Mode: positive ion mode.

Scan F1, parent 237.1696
5 to 20% at m/z 103.0751 [C5H11O2+ (C6H14O3 lost)] 91.9126.
over 50% at m/z 59.0496 [C3H7O+ (C8H18O4 lost)].
Assignment: Likely formula C11H24O5 ([M+H]+, ion C11H25O5+). Likely class: Organooxygen compounds. Elutes at 151 s.

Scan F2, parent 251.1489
5 to 20% at m/z 204.9340 182.9739 132.1156 103.1347 67.8984.
20 to 50% at m/z 101.0597 [C5H9O2+ (C6H14O4 lost)].
over 50% at m/z 87.0441 [C4H7O2+ (C7H16O4 lost)].
Assignment: Likely formula C11H22O6 ([M+H]+, ion C11H23O6+). Elutes at 152 s.

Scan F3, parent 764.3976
5 to 20% at m/z 167.1179 [C9H15N2O+] 570.2939 473.2402 [C24H33N4O6+].
20 to 50% at m/z 376.1867 195.1126 [C10H15N2O2+].
over 50% at m/z 70.0654 [C4H8N+] 126.0549 [C6H8NO2+] 98.0600 [C5H8NO+] 279.1338 [C14H19N2O4+].
Assignment: Likely formula C39H53N7O9 ([M+H]+, ion C39H54N7O9+). Elutes at 155 s.
Candidates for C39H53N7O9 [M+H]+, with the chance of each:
O=C(O)C(Cc1ccc(O)cc1)NC(=O)C1CCCN1C(=O)C1CCCN1C(=O)C1CCCN1C(=O)C1CCCN1C(=O)C1CCCN1C(=O)C1CCCN1 (in silico): 21%
none of these: 79%

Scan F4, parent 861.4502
5 to 20% at m/z 473.2379 167.1174 [C9H15N2O+].
20 to 50% at m/z 279.1336 [C14H19N2O4+] 376.1867 [C19H26N3O5+] 195.1129 [C10H15N2O2+].
over 50% at m/z 70.0654 [C4H8N+] 126.0549 [C6H8NO2+] 98.0600 [C5H8NO+].
Assignment: Likely formula C44H60N8O10 ([M+H]+, ion C44H61N8O10+). Elutes at 159 s.
Candidates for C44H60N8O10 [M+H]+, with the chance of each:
O=C(O)C(Cc1ccc(O)cc1)NC(=O)C1CCCN1C(=O)C1CCCN1C(=O)C1CCCN1C(=O)C1CCCN1C(=O)C1CCCN1C(=O)C1CCCN1C(=O)C1CCCN1 (in silico): 22%
none of these: 78%

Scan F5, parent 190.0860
up to 5% at m/z 131.0497 [C9H7O+ (C2H5NO lost)].
5 to 20% at m/z 190.0851 [C11H12NO2+ (precursor)].
over 50% at m/z 120.0809 [C8H10N+ (C3H2O2 lost)].
Assignment: Likely formula C11H11NO2 ([M+H]+, ion C11H12NO2+). Elutes at 162 s.
Candidates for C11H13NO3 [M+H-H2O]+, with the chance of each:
N-acetylphenylalanine, CC(=O)NC(Cc1ccccc1)C(=O)O: 11%
none of these: 89%

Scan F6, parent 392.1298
up to 5% at m/z 154.0501 [C7H8NO3+] 185.0556 [C7H9N2O4+] 228.1233 [C11H18NO4+ (C3H4N2O6 lost)] 113.0595 [C6H9O2+].
5 to 20% at m/z 88.0395 [C3H6NO2+] 120.0810 [C8H10N+] 70.0654 [C4H8N+] 249.1239 [C13H17N2O3+ (CH5NO7 lost)] 276.1236 259.0921 [C10H15N2O6+ (C4H7NO4 lost)] 231.1131 [C13H15N2O2+ (CH7NO8 lost)] 98.0234 [C4H4NO2+] 241.0820 [C10H13N2O5+ (C4H9NO5 lost)] 157.0610 [C6H9N2O3+] 101.0596 [C5H9O2+] 172.0605 [C7H10NO4+].
20 to 50% at m/z 148.0604 [C5H10NO4+] 116.0706 [C5H10NO2+] 84.0445 [C4H6NO+] 102.0549 [C4H8NO2+] 130.0498 [C5H8NO3+] 199.0713 [C8H11N2O4+ (C6H11NO6 lost)].
over 50% at m/z 217.0819 [C8H13N2O5+ (C6H9NO5 lost)] 181.0608 [C8H9N2O3+] 245.0767 [C9H13N2O6+ (C5H9NO4 lost)].
Assignment: Likely formula C14H21N3O10 ([M+H]+, ion C14H22N3O10+). Likely class: Polypeptides. Elutes at 162 s.
Candidates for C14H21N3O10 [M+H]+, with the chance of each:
Asp-Glu-Glu, NC(CC(=O)O)C(=O)NC(CCC(=O)O)C(=O)NC(CCC(=O)O)C(=O)O: 49%
none of these: 51%

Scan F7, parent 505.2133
up to 5% at m/z 213.0875 [C9H13N2O4+] 157.1339 [C8H17N2O+].
5 to 20% at m/z 102.0548 [C4H8NO2+] 217.0818 [C8H13N2O5+] 245.0765 [C9H13N2O6+] 277.1023 [C10H17N2O7+] 70.0654 [C4H8N+] 181.0620 358.1613 [C15H24N3O7+ (C5H9NO4 lost)].
20 to 50% at m/z 84.0445 [C4H6NO+] 229.1186 [C10H17N2O4+] 241.0815 [C10H13N2O5+] 183.1128 [C9H15N2O2+] 201.1231 [C9H17N2O3+] 130.0501 [C5H8NO3+] 148.0607 [C5H10NO4+].
over 50% at m/z 86.0965 [C5H12N+] 259.0921 [C10H15N2O6+].
Assignment: Likely formula C20H32N4O11 ([M+H]+, ion C20H33N4O11+). Elutes at 167 s.
Candidates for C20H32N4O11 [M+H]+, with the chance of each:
CCC(C)C(N)C(=O)NC(CC(=O)O)C(=O)NC(CCC(=O)O)C(=O)NC(CCC(=O)O)C(=O)O (in silico): 15%
none of these: 85%

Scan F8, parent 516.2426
up to 5% at m/z 348.1894 [C16H27N3NaO4+ (C7H8N2O3 lost)] 138.0527 [C5H9NNaO2+].
5 to 20% at m/z 404.1622 70.0655 [C4H8N+].
over 50% at m/z 516.2427 [C23H35N5NaO7+ (precursor)] 403.1588 [C17H24N4NaO6+ (C6H11NO lost)] 306.1053.
Assignment: Likely formula C23H35N5O7 ([M+Na]+, ion C23H35N5NaO7+). Elutes at 169 s.

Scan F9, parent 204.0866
5 to 20% at m/z 84.9599 96.0440 [C5H6NO+ (C3H8O4 lost)] 98.0600 [C5H8NO+ (C3H6O4 lost)] 168.0662 [C8H10NO3+ (2 H2O lost)] 169.2026 186.0767 [C8H12NO4+ (H2O lost)] 109.0288 [C6H5O2+ (C2H9NO3 lost)].
20 to 50% at m/z 84.0445 [C4H6NO+ (C4H8O4 lost)] 144.0655 [C6H10NO3+ (C2H4O2 lost)] 70.0655.
over 50% at m/z 138.0552 [C7H8NO2+ (CH6O3 lost)] 126.0552 [C6H8NO2+ (C2H6O3 lost)].
Assignment: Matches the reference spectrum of N-acetylglucosamine. Formula C8H15NO6, ion [M+H-H2O]+, structure CC(=O)NC1C(O)OC(CO)C(O)C1O. Alternative with the same formula: N-Acetyl-D-Mannosamine (CC(O)=NC(C=O)C(O)C(O)C(O)CO). Belongs to Organic oxygen compounds > Organooxygen compounds. Elutes at 171 s.

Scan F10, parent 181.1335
up to 5% at m/z 135.0807 [C9H11O+ (CH6N2 lost)] 151.1227 [C9H15N2+ (CH2O lost)] 136.0753 [C8H10NO+ (C2H7N lost)] 79.0540 [C6H7+ (C4H10N2O lost)] 97.0651 [C6H9O+ (C4H8N2 lost)] 123.0443 163.1108 109.0759 [C6H9N2+ (C4H8O lost)] 94.0649 [C6H8N+ (C4H9NO lost)].
5 to 20% at m/z 166.0779 91.0543 [C7H7+ (C3H10N2O lost)] 164.1066 [C10H14NO+ (NH3 lost)] 149.0594 93.0700 [C7H9+ (C3H8N2O lost)] 154.1233 [C9H16NO+ (HCN lost)] 121.1011 [C9H13+ (CH4N2O lost)] 55.0547 [C4H7+ (C6H10N2O lost)] 122.0598 [C7H8NO+ (C3H9N lost)] 107.0857 [C8H11+ (C2H6N2O lost)] 138.0663 162.0917 153.0672.
20 to 50% at m/z 83.0492 [C5H7O+ (C5H10N2 lost)] 176.9803 140.0683 121.0648 [C8H9O+ (C2H8N2 lost)] 163.1230 [C10H15N2+ (H2O lost)].
over 50% at m/z 122.0964 [C8H12N+ (C2H5NO lost)] 181.1344 [C10H17N2O+ (precursor)] 72.0810 [C4H10N+ (C6H7NO lost)] 114.0914 [C6H12NO+ (C4H5N lost)] 139.1229 [C8H15N2+ (C2H2O lost)].
Assignment: Ion formula C10H17N2O+; adduct and structure open. Elutes at 177 s.

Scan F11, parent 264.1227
up to 5% at m/z 159.0804 [C11H11O+ (C3H7NO3 lost)] 177.1100.
5 to 20% at m/z 147.0444 [C9H7O2+ (C5H11NO2 lost)] 119.0492 [C8H7O+ (C6H11NO3 lost)] 58.0656 [C3H8N+] 160.0756 [C10H10NO+ (C4H8O3 lost)] 136.0754 [C8H10NO+ (C6H8O3 lost)] 107.0491 [C7H7O+ (C7H11NO3 lost)] 82.0652 [C5H8N+ (C9H10O4 lost)] 96.0807 [C6H10N+ (C8H8O4 lost)].
20 to 50% at m/z 123.0440 [C7H7O2+ (C7H11NO2 lost)] 222.1124 [C12H16NO3+ (C2H2O lost)] 165.0550 [C9H9O3+ (C5H9NO lost)] 70.0654 [C4H8N+ (C10H10O4 lost)].
over 50% at m/z 264.1226 [C14H18NO4+ (precursor)] 218.1177 [C13H16NO2+ (CH2O2 lost)] 176.1071 [C11H14NO+ (C3H4O3 lost)] 100.0757 [C5H10NO+ (C9H8O3 lost)].
Assignment: Likely formula C14H17NO4 ([M+H]+, ion C14H18NO4+). Likely class: Carboxylic acids and derivatives. Elutes at 191 s.
Candidates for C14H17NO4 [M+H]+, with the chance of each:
CC(=O)C=C(C)NC(Cc1ccc(O)cc1)C(=O)O (in silico): 11%
none of these: 89%

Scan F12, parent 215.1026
up to 5% at m/z 101.0602 [C5H9O2+ (C4H6N2O2 lost)] 96.0809 [C6H10N+ (C3H5NO4 lost)].
5 to 20% at m/z 84.9598 169.0971 [C8H13N2O2+ (CH2O2 lost)] 176.9384 158.9276 204.9341 111.0443 [C6H7O2+ (C3H8N2O2 lost)] 170.0815 [C8H12NO3+ (CH3NO lost)] 69.0703 [C5H9+ (C4H6N2O4 lost)] 128.0710 [C6H10NO2+ (C3H5NO2 lost)].
20 to 50% at m/z 142.0862 [C7H12NO2+ (C2H3NO2 lost)] 127.0865 [C6H11N2O+ (C3H4O3 lost)] 88.0393 [C3H6NO2+ (C6H9NO2 lost)].
over 50% at m/z 72.0810 [C4H10N+ (C5H5NO4 lost)] 187.1077 [C8H15N2O3+ (CO lost)].
Assignment: Likely formula C9H14N2O4 ([M+H]+, ion C9H15N2O4+). Elutes at 194 s.
Candidates, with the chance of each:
Cairomycin A, CC(C)C1NC(=O)C(CC(=O)O)NC1=O as [M+H]+: 6%
Aspartyl-Valine, CC(C)C(NC(=O)C(N)CC(=O)O)C(=O)O as [M+H-H2O]+: 6%
none of these: 88%

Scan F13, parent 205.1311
5 to 20% at m/z 84.9600.
over 50% at m/z 205.1314 [C10H18N2NaO+ (precursor)] 178.1203 [C9H17NNaO+ (HCN lost)].
Assignment: Ion formula C10H18N2NaO+; adduct and structure open. Elutes at 202 s.

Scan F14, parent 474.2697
up to 5% at m/z 89.0596 [C4H9O2+] 128.1069 [C7H14NO+].
5 to 20% at m/z 115.0390 [C5H7O3+] 84.0810 [C5H10N+] 220.1182 [C9H18NO5+] 81.0701 [C6H9+] 159.0655 [C7H11O4+] 261.1530 146.1176 [C7H16NO2+].
20 to 50% at m/z 123.1169 [C9H15+] 474.2672 [C23H40NO9+ (precursor)].
over 50% at m/z 260.1491 [C12H22NO5+].
Assignment: Likely formula C23H39NO9 ([M+H]+, ion C23H40NO9+). Likely class: Carboxylic acids and derivatives. Elutes at 206 s.
Candidates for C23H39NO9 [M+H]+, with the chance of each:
COC(=O)CCC(=O)OCCOCCN1C(C)(C)CC(OC(=O)CCC(=O)OC)CC1(C)C (in silico): 22%
none of these: 78%

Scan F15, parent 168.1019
5 to 20% at m/z 101.0597 [C5H9O2+ (C4H5N lost)] 68.0498 [C4H6N+ (C5H8O2 lost)] 55.0547 [C4H7+ (C5H7NO2 lost)] 122.0964 [C8H12N+ (CH2O2 lost)] 83.0493 [C5H7O+ (C4H7NO lost)] 151.0950 132.0809 [C9H10N+ (2 H2O lost)].
20 to 50% at m/z 106.0652 [C7H8N+ (C2H6O2 lost)] 168.1018 [C9H14NO2+ (precursor)].
over 50% at m/z 150.0914 [C9H12NO+ (H2O lost)].
Assignment: Likely formula C9H13NO2 ([M+H]+, ion C9H14NO2+). Elutes at 207 s.
Candidates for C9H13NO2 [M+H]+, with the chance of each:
5-pyrrol-1-ylpentanoic acid, O=C(O)CCCCn1cccc1: 45%
3-methyl-4-(1H-pyrrol-2-yl)butanoic acid, CC(CC(=O)O)Cc1ccc[nH]1: 7%
3-methyl-4-(1H-pyrrol-3-yl)butanoic acid, CC(CC(=O)O)Cc1cc[nH]c1: 5%
3-methyl-4-pyrrol-1-ylbutanoic acid, CC(CC(=O)O)Cn1cccc1: 4%
none of these: 39%

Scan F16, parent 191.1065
up to 5% at m/z 103.0545 [C8H7+ (C4H8O2 lost)] 133.0648 [C9H9O+ (C3H6O lost)] 139.9828 91.0542 [C7H7+ (C5H8O2 lost)] 167.9768 79.0545 [C6H7+ (C6H8O2 lost)] 107.0497 [C7H7O+ (C5H8O lost)].
5 to 20% at m/z 135.1170 [C10H15+ (C2O2 lost)] 121.1010 [C9H13+ (C3H2O2 lost)] 93.0699 [C7H9+ (C5H6O2 lost)] 163.0755 [C10H11O2+ (C2H4 lost)] 119.0852 [C9H11+ (C3H4O2 lost)] 107.0851 [C8H11+ (C4H4O2 lost)] 81.0701 [C6H9+ (C6H6O2 lost)] 131.0491 [C9H7O+ (C3H8O lost)].
20 to 50% at m/z 145.1010 [C11H13+ (CH2O2 lost)] 173.0961 [C12H13O+ (H2O lost)] 131.0853 [C10H11+ (C2H4O2 lost)].
over 50% at m/z 191.1063 [C12H15O2+ (precursor)] 163.1118 [C11H15O+ (CO lost)].
Assignment: Ion formula C12H15O2+; adduct and structure open. Elutes at 210 s.

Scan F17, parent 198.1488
up to 5% at m/z 72.0810 [C4H10N+ (C7H10O2 lost)] 71.0969.
5 to 20% at m/z 93.0701 [C7H9+ (C4H11NO2 lost)] 81.0698 [C6H9+ (C5H11NO2 lost)] 174.9849 79.0544 [C6H7+ (C5H13NO2 lost)] 111.1167 [C8H15+ (C3H5NO2 lost)] 149.1072 67.0548 [C5H7+ (C6H13NO2 lost)] 170.1535 [C10H20NO+ (CO lost)] 121.1012 [C9H13+ (C2H7NO2 lost)] 95.0857 [C7H11+ (C4H9NO2 lost)] 109.1017 [C8H13+ (C3H7NO2 lost)] 57.0340 [C3H5O+ (C8H15NO lost)] 114.0913 [C6H12NO+ (C5H8O lost)] 83.0497 [C5H7O+ (C6H13NO lost)] 84.9596 107.0499 [C7H7O+ (C4H13NO lost)].
20 to 50% at m/z 69.0701 [C5H9+ (C6H11NO2 lost)] 74.0967 [C4H12N+ (C7H8O2 lost)] 153.1273 [C10H17O+ (CH3NO lost)] 100.0757 [C5H10NO+ (C6H10O lost)] 97.0649 [C6H9O+ (C5H11NO lost)] 107.0854 [C8H11+ (C3H9NO2 lost)].
over 50% at m/z 91.0543 [C7H7+ (C4H13NO2 lost)] 135.1167 [C10H15+ (CH5NO2 lost)] 198.1488 [C11H20NO2+ (precursor)] 152.1433 [C10H18N+ (CH2O2 lost)].
Assignment: Ion formula C11H20NO2+; adduct and structure open. Elutes at 212 s.

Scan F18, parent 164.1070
up to 5% at m/z 83.0492 [C5H7O+ (C5H7N lost)] 94.0651 [C6H8N+ (C4H6O lost)] 113.9634 100.0243 146.0962 [C10H12N+ (H2O lost)] 119.0854 [C9H11+ (CH3NO lost)] 96.0810 [C6H10N+ (C4H4O lost)] 91.0542 [C7H7+ (C3H7NO lost)] 107.0854 [C8H11+ (C2H3NO lost)] 107.0602 123.0803 [C8H11O+ (C2H3N lost)] 140.9825 83.0607 108.0808 [C7H10N+ (C3H4O lost)] 131.9738 147.1173 141.9778 93.0698 [C7H9+ (C3H5NO lost)] 119.0488 [C8H7O+ (C2H7N lost)] 91.9101 82.0654 [C5H8N+ (C5H6O lost)] 60.9636.
5 to 20% at m/z 120.0808 [C8H10N+ (C2H4O lost)] 136.1119 [C9H14N+ (CO lost)].
over 50% at m/z 164.1070 [C10H14NO+ (precursor)].
Assignment: Ion formula C10H14NO+; adduct and structure open. Elutes at 215 s.

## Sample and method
Organism: Homo sapiens
MS platform: Q Exactive
Sample metadata: extract: 80% methanol; time: 19:00 h; material: saliva
Project: SEED - Saliva Dataset
